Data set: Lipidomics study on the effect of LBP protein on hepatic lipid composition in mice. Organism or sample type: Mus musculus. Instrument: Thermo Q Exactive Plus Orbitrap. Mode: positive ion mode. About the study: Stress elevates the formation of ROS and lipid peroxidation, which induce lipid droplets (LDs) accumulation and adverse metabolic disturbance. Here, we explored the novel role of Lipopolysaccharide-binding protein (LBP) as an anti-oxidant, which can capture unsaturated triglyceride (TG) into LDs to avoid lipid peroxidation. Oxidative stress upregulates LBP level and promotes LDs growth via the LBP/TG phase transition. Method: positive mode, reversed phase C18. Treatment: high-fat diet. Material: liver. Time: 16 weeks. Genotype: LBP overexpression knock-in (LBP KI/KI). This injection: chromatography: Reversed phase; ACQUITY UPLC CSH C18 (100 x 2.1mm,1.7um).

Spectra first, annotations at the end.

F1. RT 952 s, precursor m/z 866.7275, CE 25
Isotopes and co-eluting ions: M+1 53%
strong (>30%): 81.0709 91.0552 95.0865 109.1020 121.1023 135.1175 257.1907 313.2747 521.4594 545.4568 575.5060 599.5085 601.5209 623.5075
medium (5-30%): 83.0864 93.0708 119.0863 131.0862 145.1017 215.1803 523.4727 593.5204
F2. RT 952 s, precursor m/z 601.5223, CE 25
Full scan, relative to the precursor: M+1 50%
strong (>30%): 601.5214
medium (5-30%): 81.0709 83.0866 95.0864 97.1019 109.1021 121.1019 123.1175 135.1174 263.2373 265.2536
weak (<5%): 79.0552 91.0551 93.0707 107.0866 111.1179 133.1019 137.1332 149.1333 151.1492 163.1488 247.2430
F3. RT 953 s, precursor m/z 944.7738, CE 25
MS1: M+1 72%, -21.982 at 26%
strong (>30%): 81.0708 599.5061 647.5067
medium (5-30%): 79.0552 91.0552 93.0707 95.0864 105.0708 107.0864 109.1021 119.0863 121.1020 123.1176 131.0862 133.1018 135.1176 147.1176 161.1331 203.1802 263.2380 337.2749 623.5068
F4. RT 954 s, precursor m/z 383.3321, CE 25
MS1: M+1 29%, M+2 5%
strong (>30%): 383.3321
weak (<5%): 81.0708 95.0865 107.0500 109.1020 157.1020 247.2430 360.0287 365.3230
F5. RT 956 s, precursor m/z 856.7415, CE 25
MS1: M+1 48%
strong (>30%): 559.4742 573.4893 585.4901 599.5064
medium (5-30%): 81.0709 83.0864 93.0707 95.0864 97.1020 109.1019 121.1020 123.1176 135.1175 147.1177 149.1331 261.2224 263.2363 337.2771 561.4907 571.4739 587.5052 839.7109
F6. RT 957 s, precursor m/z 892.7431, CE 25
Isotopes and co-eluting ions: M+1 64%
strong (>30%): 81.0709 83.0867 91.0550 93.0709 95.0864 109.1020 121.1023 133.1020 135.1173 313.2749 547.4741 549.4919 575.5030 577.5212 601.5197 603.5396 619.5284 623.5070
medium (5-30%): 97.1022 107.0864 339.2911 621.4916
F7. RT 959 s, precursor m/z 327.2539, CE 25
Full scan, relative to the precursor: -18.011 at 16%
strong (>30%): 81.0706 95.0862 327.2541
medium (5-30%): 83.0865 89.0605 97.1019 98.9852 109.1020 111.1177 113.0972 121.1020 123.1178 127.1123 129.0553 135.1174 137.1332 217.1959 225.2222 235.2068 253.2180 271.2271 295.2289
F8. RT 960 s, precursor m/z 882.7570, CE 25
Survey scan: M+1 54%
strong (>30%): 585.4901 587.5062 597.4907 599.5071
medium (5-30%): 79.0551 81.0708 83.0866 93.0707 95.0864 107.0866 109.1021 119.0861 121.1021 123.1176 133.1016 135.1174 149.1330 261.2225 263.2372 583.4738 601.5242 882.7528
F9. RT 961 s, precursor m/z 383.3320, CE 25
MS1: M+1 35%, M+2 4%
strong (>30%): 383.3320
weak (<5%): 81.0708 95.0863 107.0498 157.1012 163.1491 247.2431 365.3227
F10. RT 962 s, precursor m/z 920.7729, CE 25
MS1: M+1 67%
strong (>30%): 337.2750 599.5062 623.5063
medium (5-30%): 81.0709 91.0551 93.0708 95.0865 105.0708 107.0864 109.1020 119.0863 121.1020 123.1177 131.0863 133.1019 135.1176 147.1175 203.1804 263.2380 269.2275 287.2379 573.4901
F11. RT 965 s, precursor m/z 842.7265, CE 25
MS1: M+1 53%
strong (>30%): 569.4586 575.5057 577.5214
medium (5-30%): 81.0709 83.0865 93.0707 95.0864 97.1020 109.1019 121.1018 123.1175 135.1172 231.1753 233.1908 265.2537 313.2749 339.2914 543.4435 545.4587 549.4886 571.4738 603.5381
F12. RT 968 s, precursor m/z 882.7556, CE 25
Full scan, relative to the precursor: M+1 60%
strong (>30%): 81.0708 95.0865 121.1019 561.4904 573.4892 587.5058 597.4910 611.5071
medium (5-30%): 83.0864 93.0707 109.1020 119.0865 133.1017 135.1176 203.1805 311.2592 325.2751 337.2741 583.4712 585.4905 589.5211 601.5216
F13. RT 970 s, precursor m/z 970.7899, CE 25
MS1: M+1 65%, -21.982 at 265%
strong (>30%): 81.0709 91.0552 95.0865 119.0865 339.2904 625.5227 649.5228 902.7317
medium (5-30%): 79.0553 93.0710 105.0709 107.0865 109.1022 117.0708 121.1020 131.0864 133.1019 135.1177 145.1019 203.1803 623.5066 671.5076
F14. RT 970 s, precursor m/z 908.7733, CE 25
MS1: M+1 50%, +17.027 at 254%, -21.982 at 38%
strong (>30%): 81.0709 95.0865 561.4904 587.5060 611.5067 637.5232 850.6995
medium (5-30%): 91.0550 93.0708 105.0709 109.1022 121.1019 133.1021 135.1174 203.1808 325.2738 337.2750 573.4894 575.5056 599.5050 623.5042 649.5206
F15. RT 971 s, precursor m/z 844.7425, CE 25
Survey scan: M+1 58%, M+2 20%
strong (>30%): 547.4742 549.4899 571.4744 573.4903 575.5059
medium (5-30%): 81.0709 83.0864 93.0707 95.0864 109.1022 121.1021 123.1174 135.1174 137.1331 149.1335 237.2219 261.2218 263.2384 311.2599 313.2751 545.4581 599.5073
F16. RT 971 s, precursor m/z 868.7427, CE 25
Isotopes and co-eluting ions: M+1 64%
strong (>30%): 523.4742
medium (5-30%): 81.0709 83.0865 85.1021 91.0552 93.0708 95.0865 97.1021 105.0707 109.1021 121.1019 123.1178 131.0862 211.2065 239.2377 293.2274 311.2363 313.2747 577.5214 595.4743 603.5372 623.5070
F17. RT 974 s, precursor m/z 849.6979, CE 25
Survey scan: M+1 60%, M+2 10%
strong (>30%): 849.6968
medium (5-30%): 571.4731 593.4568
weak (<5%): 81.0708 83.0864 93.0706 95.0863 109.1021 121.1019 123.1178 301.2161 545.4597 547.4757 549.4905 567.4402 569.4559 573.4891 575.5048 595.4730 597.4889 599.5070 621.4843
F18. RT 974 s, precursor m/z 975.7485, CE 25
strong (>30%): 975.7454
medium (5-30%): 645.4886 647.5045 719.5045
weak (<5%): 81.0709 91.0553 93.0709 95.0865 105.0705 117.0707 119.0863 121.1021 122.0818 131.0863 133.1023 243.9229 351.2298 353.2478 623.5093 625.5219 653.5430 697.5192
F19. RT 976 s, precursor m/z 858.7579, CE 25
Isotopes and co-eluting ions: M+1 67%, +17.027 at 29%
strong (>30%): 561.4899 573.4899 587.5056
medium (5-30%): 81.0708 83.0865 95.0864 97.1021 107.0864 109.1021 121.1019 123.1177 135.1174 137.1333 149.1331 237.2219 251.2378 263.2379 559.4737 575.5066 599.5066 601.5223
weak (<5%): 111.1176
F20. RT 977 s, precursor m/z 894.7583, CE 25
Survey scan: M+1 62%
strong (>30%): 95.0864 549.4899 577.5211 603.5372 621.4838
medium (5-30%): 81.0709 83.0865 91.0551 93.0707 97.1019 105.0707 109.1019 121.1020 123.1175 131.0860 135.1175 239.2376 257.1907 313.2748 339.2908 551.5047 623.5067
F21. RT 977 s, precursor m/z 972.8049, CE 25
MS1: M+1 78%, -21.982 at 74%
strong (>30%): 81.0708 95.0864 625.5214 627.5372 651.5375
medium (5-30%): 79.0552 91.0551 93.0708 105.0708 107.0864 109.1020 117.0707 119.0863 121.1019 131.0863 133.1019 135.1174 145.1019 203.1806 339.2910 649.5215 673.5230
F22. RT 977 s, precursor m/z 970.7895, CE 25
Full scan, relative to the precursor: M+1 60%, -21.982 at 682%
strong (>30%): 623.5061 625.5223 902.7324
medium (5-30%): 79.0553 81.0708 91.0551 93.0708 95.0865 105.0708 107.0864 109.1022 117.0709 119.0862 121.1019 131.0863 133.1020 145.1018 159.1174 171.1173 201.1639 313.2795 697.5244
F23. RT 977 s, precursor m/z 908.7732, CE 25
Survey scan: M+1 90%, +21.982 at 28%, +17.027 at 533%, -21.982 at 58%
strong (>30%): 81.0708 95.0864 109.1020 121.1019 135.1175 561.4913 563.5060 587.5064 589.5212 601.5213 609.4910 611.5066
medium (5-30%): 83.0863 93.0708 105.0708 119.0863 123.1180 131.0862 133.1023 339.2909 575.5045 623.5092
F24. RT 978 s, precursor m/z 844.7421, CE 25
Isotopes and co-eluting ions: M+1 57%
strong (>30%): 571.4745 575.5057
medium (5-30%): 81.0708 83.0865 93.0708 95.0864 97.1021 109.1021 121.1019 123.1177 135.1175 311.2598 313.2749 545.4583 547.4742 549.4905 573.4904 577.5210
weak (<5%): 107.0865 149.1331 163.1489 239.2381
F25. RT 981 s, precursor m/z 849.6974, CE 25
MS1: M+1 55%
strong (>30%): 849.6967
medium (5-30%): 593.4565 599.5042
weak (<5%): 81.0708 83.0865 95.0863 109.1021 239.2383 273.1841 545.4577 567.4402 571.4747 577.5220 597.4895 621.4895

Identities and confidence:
F1 (866.7275): [M+NH4]+ of TG 52:7, C55H92O6 (rule-based lipid annotation).
Annotated peaks: 81.0709: C6H9+; 83.0864: C6H11+; 91.0552: C7H7+; 93.0708: C7H9+; 95.0865: C7H11+; 109.1020: C8H13+; 119.0863: C9H11+; 121.1023: C9H13+; 131.0862: C10H11+; 135.1175: C10H15+; 145.1017: C11H13+; 215.1803: C16H23+; 521.4594: C33H61O4+; 575.5060: C37H67O4+; 593.5204: C37H69O5+; 599.5085: C39H67O4+; 623.5075: C41H67O4+
F2 (601.5223): Ion C39H69O4+, likely [M+H-H2O]+ of C39H70O5; structure open. Likely class: Glycerolipids.
Annotated peaks: 79.0552: C6H7+; 81.0709: C6H9+; 83.0866: C6H11+; 91.0551: C7H7+; 93.0707: C7H9+; 95.0864: C7H11+; 97.1019: C7H13+; 107.0866: C8H11+; 109.1021: C8H13+; 111.1179: C8H15+; 121.1019: C9H13+; 123.1175: C9H15+; 133.1019: C10H13+; 135.1174: C10H15+; 137.1332: C10H17+; 149.1333: C11H17+; 151.1492: C11H19+; 163.1488: C12H19+; 601.5214: C39H69O4+ precursor
F3 (944.7738): [M+NH4]+ of TG 58:10, C61H98O6 (rule-based lipid annotation).
Annotated peaks: 79.0552: C6H7+; 81.0708: C6H9+; 91.0552: C7H7+; 93.0707: C7H9+; 95.0864: C7H11+; 105.0708: C8H9+; 107.0864: C8H11+; 109.1021: C8H13+; 119.0863: C9H11+; 121.1020: C9H13+; 123.1176: C9H15+; 131.0862: C10H11+; 133.1018: C10H13+; 135.1176: C10H15+; 147.1176: C11H15+; 161.1331: C12H17+; 203.1802: C15H23+; 263.2380: C18H31O+; 599.5061: C39H67O4+; 623.5068: C41H67O4+; 647.5067: C43H67O4+
F4 (383.3321): Ion formula C27H43O+; adduct and structure open. Likely class: Steroids and steroid derivatives. Estimated probability 1.00.
Annotated peaks: 81.0708: C6H9+; 95.0865: C7H11+; 107.0500: C7H7O+; 109.1020: C8H13+; 157.1020: C12H13+; 247.2430: C18H31+; 365.3230: C27H41+ loss of H2O; 383.3321: C27H43O+ precursor
F5 (856.7415): Lipid: TG 51:5 (C54H94O6, [M+NH4]+).
Annotated peaks: 81.0709: C6H9+; 83.0864: C6H11+; 93.0707: C7H9+; 95.0864: C7H11+; 97.1020: C7H13+; 109.1019: C8H13+; 121.1020: C9H13+; 123.1176: C9H15+; 135.1175: C10H15+; 147.1177: C11H15+; 149.1331: C11H17+; 261.2224: C18H29O+; 337.2771: C21H37O3+; 561.4907: C36H65O4+; 585.4901: C38H65O4+; 599.5064: C39H67O4+
F6 (892.7431): Level 3: TG 54:8 | C57H94O6 | [M+NH4]+.
Annotated peaks: 81.0709: C6H9+; 83.0867: C6H11+; 91.0550: C7H7+; 93.0709: C7H9+; 95.0864: C7H11+; 97.1022: C7H13+; 107.0864: C8H11+; 109.1020: C8H13+; 121.1023: C9H13+; 133.1020: C10H13+; 135.1173: C10H15+; 339.2911: C21H39O3+; 549.4919: C35H65O4+; 603.5396: C39H71O4+; 621.4916: C41H65O4+; 623.5070: C41H67O4+
F7 (327.2539): Ion formula C19H35O4+; adduct and structure open. Estimated probability 0.98.
Annotated peaks: 81.0706: C6H9+; 83.0865: C6H11+; 95.0862: C7H11+; 97.1019: C7H13+; 109.1020: C8H13+; 111.1177: C8H15+; 113.0972: C7H13O+; 121.1020: C9H13+; 123.1178: C9H15+; 127.1123: C8H15O+; 129.0553: C6H9O3+; 135.1174: C10H15+; 137.1332: C10H17+; 217.1959: C16H25+; 225.2222: C15H29O+; 235.2068: C16H27O+ loss of C3H8O3; 253.2180: C16H29O2+ loss of C3H6O2; 295.2289: C18H31O3+ loss of CH4O; 327.2541: C19H35O4+ precursor
F8 (882.7570): triacylglycerol; TG 53:6; C56H96O6; [M+NH4]+.
Annotated peaks: 79.0551: C6H7+; 81.0708: C6H9+; 83.0866: C6H11+; 93.0707: C7H9+; 95.0864: C7H11+; 107.0866: C8H11+; 109.1021: C8H13+; 119.0861: C9H11+; 121.1021: C9H13+; 123.1176: C9H15+; 133.1016: C10H13+; 135.1174: C10H15+; 149.1330: C11H17+; 261.2225: C18H29O+; 585.4901: C38H65O4+; 587.5062: C38H67O4+; 597.4907: C39H65O4+; 599.5071: C39H67O4+; 601.5242: C39H69O4+; 882.7528: C56H100NO6+ precursor
F9 (383.3320): Ion formula C27H43O+; adduct and structure open. Likely class: Steroids and steroid derivatives. Estimated probability 1.00.
Annotated peaks: 81.0708: C6H9+; 95.0863: C7H11+; 107.0498: C7H7O+; 163.1491: C12H19+; 247.2431: C18H31+; 365.3227: C27H41+ loss of H2O; 383.3320: C27H43O+ precursor
F10 (920.7729): Lipid: TG 56:8 (C59H98O6, [M+NH4]+). Only the total of carbons and double bonds is known.
Annotated peaks: 81.0709: C6H9+; 91.0551: C7H7+; 93.0708: C7H9+; 95.0865: C7H11+; 105.0708: C8H9+; 107.0864: C8H11+; 109.1020: C8H13+; 119.0863: C9H11+; 121.1020: C9H13+; 123.1177: C9H15+; 131.0863: C10H11+; 133.1019: C10H13+; 135.1176: C10H15+; 147.1175: C11H15+; 203.1804: C15H23+; 263.2380: C18H31O+; 269.2275: C20H29+; 573.4901: C37H65O4+; 599.5062: C39H67O4+; 623.5063: C41H67O4+
F11 (842.7265): [M+NH4]+ of TG 50:5, C53H92O6 (rule-based lipid annotation).
Annotated peaks: 81.0709: C6H9+; 83.0865: C6H11+; 93.0707: C7H9+; 95.0864: C7H11+; 97.1020: C7H13+; 109.1019: C8H13+; 121.1018: C9H13+; 123.1175: C9H15+; 135.1172: C10H15+; 231.1753: C16H23O+; 265.2537: C18H33O+; 339.2914: C21H39O3+; 543.4435: C35H59O4+; 545.4587: C35H61O4+; 575.5057: C37H67O4+; 577.5214: C37H69O4+; 603.5381: C39H71O4+
F12 (882.7556): triacylglycerol; TG 53:6; C56H96O6; [M+NH4]+.
Annotated peaks: 81.0708: C6H9+; 83.0864: C6H11+; 93.0707: C7H9+; 95.0865: C7H11+; 109.1020: C8H13+; 119.0865: C9H11+; 121.1019: C9H13+; 133.1017: C10H13+; 135.1176: C10H15+; 203.1805: C15H23+; 325.2751: C20H37O3+; 561.4904: C36H65O4+; 585.4905: C38H65O4+; 587.5058: C38H67O4+; 597.4910: C39H65O4+; 601.5216: C39H69O4+; 611.5071: C40H67O4+
F13 (970.7899): Ion formula C63H104NO6+; adduct and structure open. Likely class: Glycerolipids.
Annotated peaks: 79.0553: C6H7+; 81.0709: C6H9+; 91.0552: C7H7+; 93.0710: C7H9+; 95.0865: C7H11+; 105.0709: C8H9+; 107.0865: C8H11+; 109.1022: C8H13+; 117.0708: C9H9+; 119.0865: C9H11+; 121.1020: C9H13+; 131.0864: C10H11+; 133.1019: C10H13+; 135.1177: C10H15+; 145.1019: C11H13+; 203.1803: C15H23+; 623.5066: C41H67O4+; 625.5227: C41H69O4+; 649.5228: C43H69O4+; 671.5076: C45H67O4+; 902.7317: C58H96NO6+ loss of C5H8
F14 (908.7733): Ion formula C58H102NO6+; adduct and structure open. Likely class: Glycerolipids. Estimated probability 0.99.
Annotated peaks: 81.0709: C6H9+; 91.0550: C7H7+; 93.0708: C7H9+; 95.0865: C7H11+; 105.0709: C8H9+; 109.1022: C8H13+; 121.1019: C9H13+; 133.1021: C10H13+; 135.1174: C10H15+; 203.1808: C15H23+; 561.4904: C36H65O4+; 587.5060: C38H67O4+; 611.5067: C40H67O4+; 637.5232: C42H69O4+; 850.6995: C54H92NO6+ loss of C4H10
F15 (844.7425): triacylglycerol; TG 50:4; C53H94O6; [M+NH4]+.
Annotated peaks: 81.0709: C6H9+; 83.0864: C6H11+; 93.0707: C7H9+; 95.0864: C7H11+; 109.1022: C8H13+; 121.1021: C9H13+; 123.1174: C9H15+; 135.1174: C10H15+; 137.1331: C10H17+; 149.1335: C11H17+; 263.2384: C18H31O+; 311.2599: C19H35O3+; 313.2751: C19H37O3+; 547.4742: C35H63O4+; 571.4744: C37H63O4+; 573.4903: C37H65O4+; 575.5059: C37H67O4+; 599.5073: C39H67O4+
F16 (868.7427): Lipid: TG 52:6 (C55H94O6, [M+NH4]+).
Annotated peaks: 81.0709: C6H9+; 83.0865: C6H11+; 85.1021: C6H13+; 91.0552: C7H7+; 93.0708: C7H9+; 95.0865: C7H11+; 97.1021: C7H13+; 105.0707: C8H9+; 109.1021: C8H13+; 121.1019: C9H13+; 123.1178: C9H15+; 131.0862: C10H11+; 211.2065: C14H27O+; 523.4742: C33H63O4+; 577.5214: C37H69O4+; 603.5372: C39H71O4+; 623.5070: C41H67O4+
F17 (849.6979): Tentative composition C53H94NaO6+.
Annotated peaks: 81.0708: C6H9+; 83.0864: C6H11+; 93.0706: C7H9+; 95.0863: C7H11+; 109.1021: C8H13+; 121.1019: C9H13+; 123.1178: C9H15+; 301.2161: C18H30NaO2+; 571.4731: C35H64NaO4+; 573.4891: C35H66NaO4+; 575.5048: C35H68NaO4+; 593.4568: C37H62NaO4+; 595.4730: C37H64NaO4+; 597.4889: C37H66NaO4+; 849.6968: C53H94NaO6+ precursor
F18 (975.7485): Tentative composition C63H100NaO6+.
Annotated peaks: 81.0709: C6H9+; 91.0553: C7H7+; 93.0709: C7H9+; 95.0865: C7H11+; 105.0705: C8H9+; 117.0707: C9H9+; 119.0863: C9H11+; 121.1021: C9H13+; 131.0863: C10H11+; 133.1023: C10H13+; 353.2478: C22H34NaO2+; 623.5093: C41H67O4+; 645.4886: C41H66NaO4+; 647.5045: C41H68NaO4+; 719.5045: C47H68NaO4+; 975.7454: C63H100NaO6+ precursor
F19 (858.7579): Lipid: TG 51:4 (C54H96O6, [M+NH4]+).
Annotated peaks: 81.0708: C6H9+; 83.0865: C6H11+; 95.0864: C7H11+; 97.1021: C7H13+; 107.0864: C8H11+; 109.1021: C8H13+; 111.1176: C8H15+; 121.1019: C9H13+; 123.1177: C9H15+; 135.1174: C10H15+; 137.1333: C10H17+; 149.1331: C11H17+; 575.5066: C37H67O4+; 599.5066: C39H67O4+; 601.5223: C39H69O4+
F20 (894.7583): triacylglycerol; TG 54:7; C57H96O6; [M+NH4]+.
Annotated peaks: 81.0709: C6H9+; 83.0865: C6H11+; 91.0551: C7H7+; 93.0707: C7H9+; 95.0864: C7H11+; 97.1019: C7H13+; 105.0707: C8H9+; 109.1019: C8H13+; 121.1020: C9H13+; 123.1175: C9H15+; 131.0860: C10H11+; 135.1175: C10H15+; 339.2908: C21H39O3+; 603.5372: C39H71O4+; 623.5067: C41H67O4+
F21 (972.8049): Level 3: TG 60:10 | C63H102O6 | [M+NH4]+.
Annotated peaks: 79.0552: C6H7+; 81.0708: C6H9+; 91.0551: C7H7+; 93.0708: C7H9+; 95.0864: C7H11+; 105.0708: C8H9+; 107.0864: C8H11+; 109.1020: C8H13+; 117.0707: C9H9+; 119.0863: C9H11+; 121.1019: C9H13+; 131.0863: C10H11+; 133.1019: C10H13+; 135.1174: C10H15+; 145.1019: C11H13+; 203.1806: C15H23+; 339.2910: C21H39O3+; 627.5372: C41H71O4+; 651.5375: C43H71O4+; 673.5230: C45H69O4+
F22 (970.7895): Ion formula C63H104NO6+; adduct and structure open. Likely class: Glycerolipids. Estimated probability 1.00.
Annotated peaks: 79.0553: C6H7+; 81.0708: C6H9+; 91.0551: C7H7+; 93.0708: C7H9+; 95.0865: C7H11+; 105.0708: C8H9+; 107.0864: C8H11+; 109.1022: C8H13+; 117.0709: C9H9+; 119.0862: C9H11+; 121.1019: C9H13+; 131.0863: C10H11+; 133.1020: C10H13+; 145.1018: C11H13+; 159.1174: C12H15+; 171.1173: C13H15+; 313.2795: C22H35N+•; 623.5061: C41H67O4+; 625.5223: C41H69O4+; 697.5244: C47H69O4+; 902.7324: C58H96NO6+ loss of C5H8
F23 (908.7732): Ion formula C56H103NNaO6+; adduct and structure open. Another ion of the same compound would help confirm this. Estimated probability 0.90.
Annotated peaks: 81.0708: C6H9+; 83.0863: C6H11+; 93.0708: C7H9+; 95.0864: C7H11+; 105.0708: C8H9+; 109.1020: C8H13+; 119.0863: C9H11+; 121.1019: C9H13+; 123.1180: C9H15+; 131.0862: C10H11+; 133.1023: C10H13+; 135.1175: C10H15+; 575.5045: C35H68NaO4+; 589.5212: C36H70NaO4+; 601.5213: C37H70NaO4+; 609.4910: C38H66NaO4+
F24 (844.7421): Lipid: TG 50:4 (C53H94O6, [M+NH4]+).
Annotated peaks: 81.0708: C6H9+; 83.0865: C6H11+; 93.0708: C7H9+; 95.0864: C7H11+; 97.1021: C7H13+; 107.0865: C8H11+; 109.1021: C8H13+; 121.1019: C9H13+; 123.1177: C9H15+; 135.1175: C10H15+; 149.1331: C11H17+; 163.1489: C12H19+; 239.2381: C16H31O+; 311.2598: C19H35O3+; 549.4905: C35H65O4+; 571.4745: C37H63O4+; 573.4904: C37H65O4+; 575.5057: C37H67O4+
F25 (849.6974): Ion C53H94NaO6+, likely [M+Na]+ of C53H94O6; structure open. Likely class: Glycerolipids. Estimated probability 0.95.
Annotated peaks: 81.0708: C6H9+; 83.0865: C6H11+; 95.0863: C7H11+; 109.1021: C8H13+; 239.2383: C16H31O+; 273.1841: C16H26NaO2+; 545.4577: C33H62NaO4+; 593.4565: C37H62NaO4+; 597.4895: C37H66NaO4+; 599.5042: C37H68NaO4+; 621.4895: C39H66NaO4+; 849.6967: C53H94NaO6+ precursor
